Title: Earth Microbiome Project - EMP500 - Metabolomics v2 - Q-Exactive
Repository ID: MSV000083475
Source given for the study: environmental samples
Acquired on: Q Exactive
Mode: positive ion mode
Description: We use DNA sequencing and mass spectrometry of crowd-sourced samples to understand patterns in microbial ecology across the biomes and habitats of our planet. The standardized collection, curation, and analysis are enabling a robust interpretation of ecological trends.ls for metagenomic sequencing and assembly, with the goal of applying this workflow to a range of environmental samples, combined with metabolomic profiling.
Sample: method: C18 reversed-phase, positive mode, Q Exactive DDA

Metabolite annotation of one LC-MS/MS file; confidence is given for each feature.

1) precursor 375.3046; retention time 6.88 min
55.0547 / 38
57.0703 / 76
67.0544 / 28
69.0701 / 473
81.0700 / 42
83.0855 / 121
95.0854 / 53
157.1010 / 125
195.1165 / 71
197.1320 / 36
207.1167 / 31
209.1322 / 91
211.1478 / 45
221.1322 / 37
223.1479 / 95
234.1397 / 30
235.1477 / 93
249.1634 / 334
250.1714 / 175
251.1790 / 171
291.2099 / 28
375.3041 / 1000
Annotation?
Ion formula C28H39+; adduct and structure open.
Fragment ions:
55.0547 C4H7+
57.0703 C4H9+
67.0544 C5H7+
69.0701 C5H9+
81.0700 C6H9+
83.0855 C6H11+
95.0854 C7H11+
157.1010 C12H13+
195.1165 C15H15+
197.1320 C15H17+
207.1167 C16H15+
209.1322 C16H17+
211.1478 C16H19+
221.1322 C17H17+
223.1479 C17H19+
235.1477 C18H19+
249.1634 C19H21+
250.1714 C19H22+•
251.1790 C19H23+
291.2099 C22H27+
375.3041 precursor

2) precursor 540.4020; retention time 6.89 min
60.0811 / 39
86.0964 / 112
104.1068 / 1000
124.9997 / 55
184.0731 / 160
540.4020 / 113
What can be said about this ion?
Ion formula C27H59NO7P+; adduct and structure open.
Fragment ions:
86.0964 C5H12N+
104.1068 C5H14NO+
124.9997 C2H6O4P+
184.0731 C5H15NO4P+
540.4020 precursor

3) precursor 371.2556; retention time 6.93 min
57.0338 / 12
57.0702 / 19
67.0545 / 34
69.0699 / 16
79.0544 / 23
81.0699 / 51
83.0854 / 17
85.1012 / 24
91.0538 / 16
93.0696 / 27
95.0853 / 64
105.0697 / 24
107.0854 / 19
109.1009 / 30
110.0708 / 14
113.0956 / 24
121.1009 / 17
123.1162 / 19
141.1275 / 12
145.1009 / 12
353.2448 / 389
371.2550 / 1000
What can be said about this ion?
Ion formula C22H36NaO3+; adduct and structure open.
Fragment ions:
57.0702 C4H9+
67.0545 C5H7+
69.0699 C5H9+
79.0544 C6H7+
81.0699 C6H9+
83.0854 C6H11+
85.1012 C6H13+
91.0538 C7H7+
93.0696 C7H9+
95.0853 C7H11+
105.0697 C8H9+
107.0854 C8H11+
109.1009 C8H13+
113.0956 C7H13O+
123.1162 C9H15+
353.2448 C22H34NaO2+
371.2550 precursor

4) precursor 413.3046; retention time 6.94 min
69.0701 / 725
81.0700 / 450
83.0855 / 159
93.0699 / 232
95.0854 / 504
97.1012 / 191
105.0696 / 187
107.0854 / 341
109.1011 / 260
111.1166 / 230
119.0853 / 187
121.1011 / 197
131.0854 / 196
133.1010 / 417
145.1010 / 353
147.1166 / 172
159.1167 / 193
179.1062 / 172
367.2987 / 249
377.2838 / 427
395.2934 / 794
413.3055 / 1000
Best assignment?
Ion formula C27H41O3+; adduct and structure open.
Fragment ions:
69.0701 C5H9+
81.0700 C6H9+
83.0855 C6H11+
93.0699 C7H9+
95.0854 C7H11+
97.1012 C7H13+
105.0696 C8H9+
107.0854 C8H11+
109.1011 C8H13+
111.1166 C8H15+
119.0853 C9H11+
131.0854 C10H11+
133.1010 C10H13+
145.1010 C11H13+
147.1166 C11H15+
159.1167 C12H15+
179.1062 C11H15O2+
367.2987 C26H39O+
377.2838 C27H37O+
395.2934 C27H39O2+
413.3055 precursor

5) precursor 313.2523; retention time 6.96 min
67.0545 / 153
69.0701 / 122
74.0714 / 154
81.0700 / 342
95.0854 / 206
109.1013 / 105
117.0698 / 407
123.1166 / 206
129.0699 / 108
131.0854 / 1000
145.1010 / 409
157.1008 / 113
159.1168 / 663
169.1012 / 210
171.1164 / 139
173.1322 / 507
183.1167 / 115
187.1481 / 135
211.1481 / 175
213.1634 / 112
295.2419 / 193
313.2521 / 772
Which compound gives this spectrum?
Ion formula C22H33O+; adduct and structure open.
Fragment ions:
67.0545 C5H7+
69.0701 C5H9+
81.0700 C6H9+
95.0854 C7H11+
109.1013 C8H13+
117.0698 C9H9+
123.1166 C9H15+
129.0699 C10H9+
131.0854 C10H11+
145.1010 C11H13+
157.1008 C12H13+
159.1168 C12H15+
169.1012 C13H13+
171.1164 C13H15+
173.1322 C13H17+
183.1167 C14H15+
187.1481 C14H19+
211.1481 C16H19+
213.1634 C16H21+
295.2419 C22H31+
313.2521 precursor

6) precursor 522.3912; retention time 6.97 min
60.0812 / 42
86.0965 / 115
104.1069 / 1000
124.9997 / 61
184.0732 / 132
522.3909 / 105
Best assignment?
[M+H]+ of LPC O-19:1, C27H56NO6P.
Fragment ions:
60.0812 C3H10N+
86.0965 C5H12N+
104.1069 C5H14NO+
124.9997 C2H6O4P+
184.0732 C5H15NO4P+
522.3909 precursor

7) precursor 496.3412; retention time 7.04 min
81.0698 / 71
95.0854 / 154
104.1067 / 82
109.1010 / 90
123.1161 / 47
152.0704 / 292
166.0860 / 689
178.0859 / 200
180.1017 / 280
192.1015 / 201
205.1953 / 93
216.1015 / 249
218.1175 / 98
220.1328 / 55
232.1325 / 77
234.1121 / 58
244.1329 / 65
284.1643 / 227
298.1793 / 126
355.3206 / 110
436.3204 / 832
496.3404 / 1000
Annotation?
Ion formula C31H46NO4+; adduct and structure open.
Fragment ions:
81.0698 C6H9+
95.0854 C7H11+
104.1067 C5H14NO+
109.1010 C8H13+
123.1161 C9H15+
152.0704 C8H10NO2+
166.0860 C9H12NO2+
178.0859 C10H12NO2+
180.1017 C10H14NO2+
192.1015 C11H14NO2+
205.1953 C15H25+
216.1015 C13H14NO2+
218.1175 C13H16NO2+
220.1328 C13H18NO2+
232.1325 C14H18NO2+
234.1121 C13H16NO3+
244.1329 C15H18NO2+
284.1643 C18H22NO2+
298.1793 C19H24NO2+
436.3204 C29H42NO2+
496.3404 precursor

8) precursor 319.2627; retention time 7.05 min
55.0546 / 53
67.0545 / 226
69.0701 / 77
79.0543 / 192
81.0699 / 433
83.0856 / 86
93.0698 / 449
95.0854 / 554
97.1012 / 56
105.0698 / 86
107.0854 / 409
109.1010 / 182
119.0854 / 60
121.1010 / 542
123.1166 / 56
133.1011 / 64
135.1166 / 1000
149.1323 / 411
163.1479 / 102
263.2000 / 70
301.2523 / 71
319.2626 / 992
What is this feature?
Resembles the [M+H-H2O]+ spectrum of FA 18:3;O (m/z 277.2162); the precursor differs by +C3H6. Ion formula C21H35O2+. Suggests C3H6 more (longer chain). Treat the relationship as a lead only.
Fragment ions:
79.0543 C6H7+
81.0699 C6H9+
83.0856 C6H11+
93.0698 C7H9+
95.0854 C7H11+
97.1012 C7H13+
105.0698 C8H9+
107.0854 C8H11+
109.1010 C8H13+
119.0854 C9H11+
123.1166 C9H15+
133.1011 C10H13+
135.1166 C10H15+
149.1323 C11H17+
163.1479 C12H19+
263.2000 C17H27O2+
301.2523 C21H33O+
319.2626 precursor

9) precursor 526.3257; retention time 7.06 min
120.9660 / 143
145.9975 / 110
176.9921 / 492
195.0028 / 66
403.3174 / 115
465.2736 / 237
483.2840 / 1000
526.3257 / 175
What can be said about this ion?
Not annotated.

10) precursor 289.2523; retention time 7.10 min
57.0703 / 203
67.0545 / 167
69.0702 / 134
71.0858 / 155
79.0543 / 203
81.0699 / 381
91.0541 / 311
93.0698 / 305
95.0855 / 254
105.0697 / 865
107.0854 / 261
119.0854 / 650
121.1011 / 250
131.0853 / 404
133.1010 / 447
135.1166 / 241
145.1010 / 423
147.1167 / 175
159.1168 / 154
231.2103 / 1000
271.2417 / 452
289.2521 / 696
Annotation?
Ion formula C20H33O+; adduct and structure open.
Fragment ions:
57.0703 C4H9+
67.0545 C5H7+
69.0702 C5H9+
71.0858 C5H11+
79.0543 C6H7+
81.0699 C6H9+
91.0541 C7H7+
93.0698 C7H9+
95.0855 C7H11+
105.0697 C8H9+
107.0854 C8H11+
119.0854 C9H11+
131.0853 C10H11+
133.1010 C10H13+
135.1166 C10H15+
145.1010 C11H13+
147.1167 C11H15+
159.1168 C12H15+
231.2103 C17H27+
271.2417 C20H31+
289.2521 precursor

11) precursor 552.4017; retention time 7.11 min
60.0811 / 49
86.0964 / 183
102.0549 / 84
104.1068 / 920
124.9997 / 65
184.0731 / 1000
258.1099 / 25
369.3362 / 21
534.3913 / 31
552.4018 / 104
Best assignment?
lysophosphatidylcholine; LPC 20:0; C28H58NO7P; [M+H]+.
Fragment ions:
60.0811 C3H10N+
86.0964 C5H12N+
102.0549 C4H8NO2+
104.1068 C5H14NO+
124.9997 C2H6O4P+
184.0731 C5H15NO4P+
552.4018 precursor

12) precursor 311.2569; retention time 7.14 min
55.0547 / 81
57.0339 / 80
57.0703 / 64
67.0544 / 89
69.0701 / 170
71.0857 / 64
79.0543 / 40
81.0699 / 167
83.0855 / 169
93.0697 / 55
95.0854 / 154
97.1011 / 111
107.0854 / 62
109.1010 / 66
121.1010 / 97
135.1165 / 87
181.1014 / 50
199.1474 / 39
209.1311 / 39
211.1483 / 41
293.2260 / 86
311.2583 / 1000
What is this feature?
Ion formula C19H35O3+; adduct and structure open.
Fragment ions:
55.0547 C4H7+
57.0339 C3H5O+
57.0703 C4H9+
67.0544 C5H7+
69.0701 C5H9+
71.0857 C5H11+
79.0543 C6H7+
81.0699 C6H9+
83.0855 C6H11+
93.0697 C7H9+
95.0854 C7H11+
97.1011 C7H13+
107.0854 C8H11+
109.1010 C8H13+
135.1165 C10H15+
311.2583 precursor

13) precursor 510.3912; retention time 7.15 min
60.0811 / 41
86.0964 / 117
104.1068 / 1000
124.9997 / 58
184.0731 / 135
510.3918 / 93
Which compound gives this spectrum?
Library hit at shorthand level: LPC O-18:0 | C26H56NO6P | [M+H]+.
Fragment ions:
60.0811 C3H10N+
86.0964 C5H12N+
104.1068 C5H14NO+
124.9997 C2H6O4P+
184.0731 C5H15NO4P+
510.3918 precursor

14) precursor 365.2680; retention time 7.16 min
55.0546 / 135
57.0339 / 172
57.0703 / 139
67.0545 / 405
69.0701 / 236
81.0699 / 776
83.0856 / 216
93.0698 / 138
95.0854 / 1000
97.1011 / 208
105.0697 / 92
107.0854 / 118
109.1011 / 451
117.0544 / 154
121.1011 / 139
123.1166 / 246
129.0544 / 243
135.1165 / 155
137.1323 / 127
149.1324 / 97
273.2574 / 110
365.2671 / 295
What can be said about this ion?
Ion formula C22H37O4+; adduct and structure open.
Fragment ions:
55.0546 C4H7+
57.0339 C3H5O+
57.0703 C4H9+
67.0545 C5H7+
69.0701 C5H9+
81.0699 C6H9+
83.0856 C6H11+
93.0698 C7H9+
95.0854 C7H11+
97.1011 C7H13+
105.0697 C8H9+
107.0854 C8H11+
109.1011 C8H13+
117.0544 C5H9O3+
123.1166 C9H15+
129.0544 C6H9O3+
135.1165 C10H15+
137.1323 C10H17+
149.1324 C11H17+
273.2574 C20H33+
365.2671 precursor

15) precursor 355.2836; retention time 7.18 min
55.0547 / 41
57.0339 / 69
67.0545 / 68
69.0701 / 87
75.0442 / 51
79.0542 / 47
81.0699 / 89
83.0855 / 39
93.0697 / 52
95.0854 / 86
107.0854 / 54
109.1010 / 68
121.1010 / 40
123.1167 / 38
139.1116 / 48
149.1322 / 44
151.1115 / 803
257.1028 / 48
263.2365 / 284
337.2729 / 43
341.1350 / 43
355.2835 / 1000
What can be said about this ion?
Ion formula probably C21H39O4+.
Fragment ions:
55.0547 C4H7+
57.0339 C3H5O+
67.0545 C5H7+
69.0701 C5H9+
75.0442 C3H7O2+
79.0542 C6H7+
81.0699 C6H9+
83.0855 C6H11+
93.0697 C7H9+
95.0854 C7H11+
107.0854 C8H11+
109.1010 C8H13+
123.1167 C9H15+
139.1116 C9H15O+
149.1322 C11H17+
151.1115 C10H15O+
263.2365 C18H31O+
337.2729 C21H37O3+
355.2835 precursor

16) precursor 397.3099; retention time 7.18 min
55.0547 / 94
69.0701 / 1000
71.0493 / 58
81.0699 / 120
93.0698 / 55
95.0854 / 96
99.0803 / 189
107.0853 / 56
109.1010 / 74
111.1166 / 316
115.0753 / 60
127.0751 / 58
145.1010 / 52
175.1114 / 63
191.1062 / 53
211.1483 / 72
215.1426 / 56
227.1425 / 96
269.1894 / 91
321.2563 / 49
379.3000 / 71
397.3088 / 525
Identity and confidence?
Ion formula C27H41O2+; adduct and structure open. Class: Steroids and steroid derivatives.
Fragment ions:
55.0547 C4H7+
69.0701 C5H9+
71.0493 C4H7O+
81.0699 C6H9+
93.0698 C7H9+
95.0854 C7H11+
99.0803 C6H11O+
107.0853 C8H11+
109.1010 C8H13+
111.1166 C8H15+
115.0753 C6H11O2+
127.0751 C7H11O2+
145.1010 C11H13+
175.1114 C12H15O+
191.1062 C12H15O2+
211.1483 C16H19+
215.1426 C15H19O+
227.1425 C16H19O+
269.1894 C19H25O+
379.3000 C27H39O+
397.3088 precursor

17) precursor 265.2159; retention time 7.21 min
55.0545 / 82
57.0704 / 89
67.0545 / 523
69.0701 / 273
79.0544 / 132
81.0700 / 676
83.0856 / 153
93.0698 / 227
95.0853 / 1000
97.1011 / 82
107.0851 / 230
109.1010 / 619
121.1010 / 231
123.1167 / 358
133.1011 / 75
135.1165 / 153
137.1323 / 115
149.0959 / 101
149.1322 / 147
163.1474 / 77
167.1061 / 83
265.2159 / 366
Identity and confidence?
Ion formula C17H29O2+; adduct and structure open. Class: Fatty Acyls.
Fragment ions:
55.0545 C4H7+
57.0704 C4H9+
67.0545 C5H7+
69.0701 C5H9+
79.0544 C6H7+
81.0700 C6H9+
83.0856 C6H11+
93.0698 C7H9+
95.0853 C7H11+
97.1011 C7H13+
107.0851 C8H11+
109.1010 C8H13+
123.1167 C9H15+
133.1011 C10H13+
135.1165 C10H15+
137.1323 C10H17+
149.0959 C10H13O+
149.1322 C11H17+
163.1474 C12H19+
167.1061 C10H15O2+
265.2159 precursor

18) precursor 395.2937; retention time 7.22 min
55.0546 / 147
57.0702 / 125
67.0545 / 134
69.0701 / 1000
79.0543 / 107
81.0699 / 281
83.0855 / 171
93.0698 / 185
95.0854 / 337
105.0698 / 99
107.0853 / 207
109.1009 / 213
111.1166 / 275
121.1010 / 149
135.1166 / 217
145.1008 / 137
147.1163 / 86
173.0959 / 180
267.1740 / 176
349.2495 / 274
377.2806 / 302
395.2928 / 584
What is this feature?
Ion formula C27H39O2+; adduct and structure open.
Fragment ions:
55.0546 C4H7+
57.0702 C4H9+
67.0545 C5H7+
69.0701 C5H9+
79.0543 C6H7+
81.0699 C6H9+
83.0855 C6H11+
93.0698 C7H9+
95.0854 C7H11+
105.0698 C8H9+
107.0853 C8H11+
109.1009 C8H13+
111.1166 C8H15+
135.1166 C10H15+
145.1008 C11H13+
147.1163 C11H15+
173.0959 C12H13O+
267.1740 C19H23O+
395.2928 precursor

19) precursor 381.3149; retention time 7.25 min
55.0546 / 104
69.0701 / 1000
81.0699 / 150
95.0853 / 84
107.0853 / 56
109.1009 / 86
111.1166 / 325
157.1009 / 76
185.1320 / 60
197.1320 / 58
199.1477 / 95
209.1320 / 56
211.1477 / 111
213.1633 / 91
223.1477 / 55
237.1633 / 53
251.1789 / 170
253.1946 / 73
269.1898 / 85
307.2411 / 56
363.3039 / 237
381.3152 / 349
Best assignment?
Ion formula C27H41O+; adduct and structure open. Class: Steroids and steroid derivatives.
Fragment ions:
55.0546 C4H7+
69.0701 C5H9+
81.0699 C6H9+
95.0853 C7H11+
107.0853 C8H11+
109.1009 C8H13+
111.1166 C8H15+
157.1009 C12H13+
185.1320 C14H17+
197.1320 C15H17+
199.1477 C15H19+
209.1320 C16H17+
211.1477 C16H19+
213.1633 C16H21+
223.1477 C17H19+
237.1633 C18H21+
251.1789 C19H23+
253.1946 C19H25+
269.1898 C19H25O+
307.2411 C23H31+
363.3039 C27H39+
381.3152 precursor

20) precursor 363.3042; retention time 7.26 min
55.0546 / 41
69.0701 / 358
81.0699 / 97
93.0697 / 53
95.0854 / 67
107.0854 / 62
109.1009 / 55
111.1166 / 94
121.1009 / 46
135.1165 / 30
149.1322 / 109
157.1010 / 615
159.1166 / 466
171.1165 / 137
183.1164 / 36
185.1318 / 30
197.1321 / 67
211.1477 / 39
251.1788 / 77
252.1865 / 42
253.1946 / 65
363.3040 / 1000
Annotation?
Ion formula probably C27H39+.
Fragment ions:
55.0546 C4H7+
69.0701 C5H9+
81.0699 C6H9+
93.0697 C7H9+
95.0854 C7H11+
107.0854 C8H11+
109.1009 C8H13+
111.1166 C8H15+
135.1165 C10H15+
149.1322 C11H17+
157.1010 C12H13+
159.1166 C12H15+
171.1165 C13H15+
183.1164 C14H15+
185.1318 C14H17+
197.1321 C15H17+
211.1477 C16H19+
251.1788 C19H23+
253.1946 C19H25+
363.3040 precursor
